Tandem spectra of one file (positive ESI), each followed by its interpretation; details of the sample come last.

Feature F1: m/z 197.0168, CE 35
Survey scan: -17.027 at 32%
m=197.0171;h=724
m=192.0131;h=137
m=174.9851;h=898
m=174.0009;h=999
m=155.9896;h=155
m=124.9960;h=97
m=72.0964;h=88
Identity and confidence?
Unknown. Observed at 22.1 min.

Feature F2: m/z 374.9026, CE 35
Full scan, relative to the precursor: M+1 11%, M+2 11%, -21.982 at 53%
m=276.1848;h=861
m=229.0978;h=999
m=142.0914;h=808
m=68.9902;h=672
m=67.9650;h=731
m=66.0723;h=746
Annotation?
No confident match or formula. Observed at 22.6 min.

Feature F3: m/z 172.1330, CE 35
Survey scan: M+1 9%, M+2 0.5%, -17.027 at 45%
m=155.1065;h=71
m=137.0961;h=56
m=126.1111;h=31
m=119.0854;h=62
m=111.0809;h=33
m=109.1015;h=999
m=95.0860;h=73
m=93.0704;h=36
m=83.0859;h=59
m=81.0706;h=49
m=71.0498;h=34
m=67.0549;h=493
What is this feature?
Composition C9H18NO2+; not identified further. Confidence 1.00. Observed at 23.1 min.
Peak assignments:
  155.1065 C9H15O2+ (NH3 lost)
  137.0961 C9H13O+ (H2O + NH3 lost)
  119.0854 C9H11+ (2 H2O + NH3 lost)
  109.1015 C8H13+ (CH5NO2 lost)
  95.0860 C7H11+ (C2H7NO2 lost)
  83.0859 C6H11+ (C3H7NO2 lost)
  81.0706 C6H9+ (C3H9NO2 lost)
  67.0549 C5H7+

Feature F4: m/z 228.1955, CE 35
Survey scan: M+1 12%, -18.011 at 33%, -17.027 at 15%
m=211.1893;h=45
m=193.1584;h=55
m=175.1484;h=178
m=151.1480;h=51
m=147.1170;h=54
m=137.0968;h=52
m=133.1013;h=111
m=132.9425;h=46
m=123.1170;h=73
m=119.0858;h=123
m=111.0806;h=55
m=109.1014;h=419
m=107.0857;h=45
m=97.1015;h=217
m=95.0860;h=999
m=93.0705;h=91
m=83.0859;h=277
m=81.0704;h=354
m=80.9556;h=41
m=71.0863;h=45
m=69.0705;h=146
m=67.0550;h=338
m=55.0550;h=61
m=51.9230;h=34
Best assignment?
Composition C13H26NO2+; not identified further. Confidence 1.00. Observed at 23.2 min.
Peak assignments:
  193.1584 C13H21O+ (H2O + NH3 lost)
  175.1484 C13H19+ (2 H2O + NH3 lost)
  151.1480 C11H19+ (C2H7NO2 lost)
  147.1170 C11H15+ (C2H11NO2 lost)
  133.1013 C10H13+ (C3H13NO2 lost)
  123.1170 C9H15+
  119.0858 C9H11+
  111.0806 C7H11O+
  109.1014 C8H13+
  107.0857 C8H11+
  97.1015 C7H13+
  95.0860 C7H11+
  93.0705 C7H9+
  83.0859 C6H11+
  81.0704 C6H9+
  71.0863 C5H11+
  69.0705 C5H9+
  67.0550 C5H7+
  55.0550 C4H7+

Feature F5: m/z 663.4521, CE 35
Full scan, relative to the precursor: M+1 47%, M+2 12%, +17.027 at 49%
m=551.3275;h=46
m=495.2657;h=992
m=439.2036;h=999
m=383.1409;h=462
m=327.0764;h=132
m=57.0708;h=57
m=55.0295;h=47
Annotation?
Unassigned. Observed at 23.3 min.

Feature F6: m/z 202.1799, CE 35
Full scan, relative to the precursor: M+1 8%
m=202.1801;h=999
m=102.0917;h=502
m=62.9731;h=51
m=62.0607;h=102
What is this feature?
Composition C11H24NO2+; not identified further. Confidence 0.98. Observed at 23.8 min.
Peak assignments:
  202.1801 C11H24NO2+ (precursor)
  102.0917 C5H12NO+
  62.0607 C2H8NO+
Possible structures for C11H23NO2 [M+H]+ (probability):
  4-Hydroxy-1-(2-hydroxyethyl)-2,2,6,6-tetramethylpiperidine, CC1(C)CC(O)CC(C)(C)N1CCO 0.24
  none of these 0.76

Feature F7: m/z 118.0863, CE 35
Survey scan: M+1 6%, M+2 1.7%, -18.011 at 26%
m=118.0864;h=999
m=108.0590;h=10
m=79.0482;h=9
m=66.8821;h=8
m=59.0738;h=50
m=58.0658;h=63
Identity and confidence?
Composition C5H12NO2+; not identified further. Likely class: Carboxylic acids and derivatives. Confidence 1.00. Observed at 23.9 min.
Peak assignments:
  118.0864 C5H12NO2+ (precursor)
  58.0658 C3H8N+ (C2H4O2 lost)

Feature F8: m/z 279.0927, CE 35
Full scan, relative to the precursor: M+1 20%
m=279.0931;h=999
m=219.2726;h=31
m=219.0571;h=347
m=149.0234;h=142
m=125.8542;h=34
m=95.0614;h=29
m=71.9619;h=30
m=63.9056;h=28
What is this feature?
No annotation. Observed at 24.5 min.

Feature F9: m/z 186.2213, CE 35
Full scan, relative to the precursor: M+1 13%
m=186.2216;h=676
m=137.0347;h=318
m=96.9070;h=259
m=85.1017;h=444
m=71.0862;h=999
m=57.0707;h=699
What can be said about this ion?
Composition C12H28N+; not identified further. Likely class: Organonitrogen compounds. Confidence 1.00. Observed at 24.7 min.
Peak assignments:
  186.2216 C12H28N+ (precursor)
  85.1017 C6H13+
  71.0862 C5H11+
  57.0707 C4H9+

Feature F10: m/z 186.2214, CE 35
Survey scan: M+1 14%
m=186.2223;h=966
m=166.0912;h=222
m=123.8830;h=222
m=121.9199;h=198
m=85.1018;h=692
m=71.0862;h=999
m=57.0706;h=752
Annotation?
Composition C12H28N+; not identified further. Likely class: Organonitrogen compounds. Confidence 1.00. Observed at 25.0 min.
Peak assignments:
  186.2223 C12H28N+ (precursor)
  85.1018 C6H13+
  71.0862 C5H11+
  57.0706 C4H9+

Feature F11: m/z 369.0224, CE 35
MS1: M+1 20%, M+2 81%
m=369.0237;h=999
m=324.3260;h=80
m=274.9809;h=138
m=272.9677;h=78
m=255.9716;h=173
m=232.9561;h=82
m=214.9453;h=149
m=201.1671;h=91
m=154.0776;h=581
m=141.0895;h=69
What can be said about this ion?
No confident match or formula. Observed at 25.3 min.

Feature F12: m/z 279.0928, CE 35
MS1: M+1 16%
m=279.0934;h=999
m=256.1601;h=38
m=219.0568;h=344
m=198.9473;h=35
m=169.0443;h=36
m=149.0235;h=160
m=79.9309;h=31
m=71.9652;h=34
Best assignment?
No confident match or formula. Observed at 26.0 min.

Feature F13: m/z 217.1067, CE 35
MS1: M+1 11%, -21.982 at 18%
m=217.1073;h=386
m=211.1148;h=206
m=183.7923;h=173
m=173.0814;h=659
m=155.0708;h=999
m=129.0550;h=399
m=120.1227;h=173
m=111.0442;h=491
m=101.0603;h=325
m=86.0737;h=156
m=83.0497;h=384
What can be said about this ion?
Likely formula C10H16O5 ([M+H]+, ion C10H17O5+). Confidence 0.78. Observed at 26.6 min.
Peak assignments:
  217.1073 C10H17O5+ (precursor)
  173.0814 C8H13O4+ (C2H4O lost)
  155.0708 C8H11O3+ (C2H6O2 lost)
  129.0550 C6H9O3+ (C4H8O2 lost)
  111.0442 C6H7O2+
  101.0603 C5H9O2+
  83.0497 C5H7O+
Possible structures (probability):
  Lactone G (AA-DEG), O=C1CCCCC(=O)OCCOCCO1 as [M+H]+ 0.30
  bis(2-hydroxyethyl) hexanedioate, O=C(CCCCC(=O)OCCO)OCCO as [M+H-H2O]+ 0.17
  none of these 0.53

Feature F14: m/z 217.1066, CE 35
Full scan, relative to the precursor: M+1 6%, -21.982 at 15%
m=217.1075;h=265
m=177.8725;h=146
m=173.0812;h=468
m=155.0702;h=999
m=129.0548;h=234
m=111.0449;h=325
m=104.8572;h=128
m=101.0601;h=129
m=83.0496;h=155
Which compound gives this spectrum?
Likely formula C10H16O5 ([M+H]+, ion C10H17O5+). Confidence 0.80. Observed at 27.4 min.
Peak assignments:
  217.1075 C10H17O5+ (precursor)
  173.0812 C8H13O4+ (C2H4O lost)
  155.0702 C8H11O3+ (C2H6O2 lost)
  129.0548 C6H9O3+ (C4H8O2 lost)
  111.0449 C6H7O2+
  101.0601 C5H9O2+
  83.0496 C5H7O+
Possible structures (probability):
  Lactone G (AA-DEG), O=C1CCCCC(=O)OCCOCCO1 as [M+H]+ 0.30
  bis(2-hydroxyethyl) hexanedioate, O=C(CCCCC(=O)OCCO)OCCO as [M+H-H2O]+ 0.17
  none of these 0.53

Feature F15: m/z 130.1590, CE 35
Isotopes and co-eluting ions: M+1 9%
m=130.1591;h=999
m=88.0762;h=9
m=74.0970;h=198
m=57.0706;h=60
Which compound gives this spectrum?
Composition C8H20N+; not identified further. Likely class: Organonitrogen compounds. Confidence 1.00. Observed at 27.5 min.
Peak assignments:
  130.1591 C8H20N+ (precursor)
  74.0970 C4H12N+ (C4H8 lost)
  57.0706 C4H9+ (C4H11N lost)

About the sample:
Species: Mus musculus
Instrument: Thermo Q Exactive Orbitrap
Method: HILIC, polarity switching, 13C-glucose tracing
Genotype: wild type
Material: placenta
Sample: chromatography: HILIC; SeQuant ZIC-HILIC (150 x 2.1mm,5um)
Project: Atlas of fetal metabolism during mid-to-late gestation and diabetic pregnancy. Dynamic Labelling experiment.
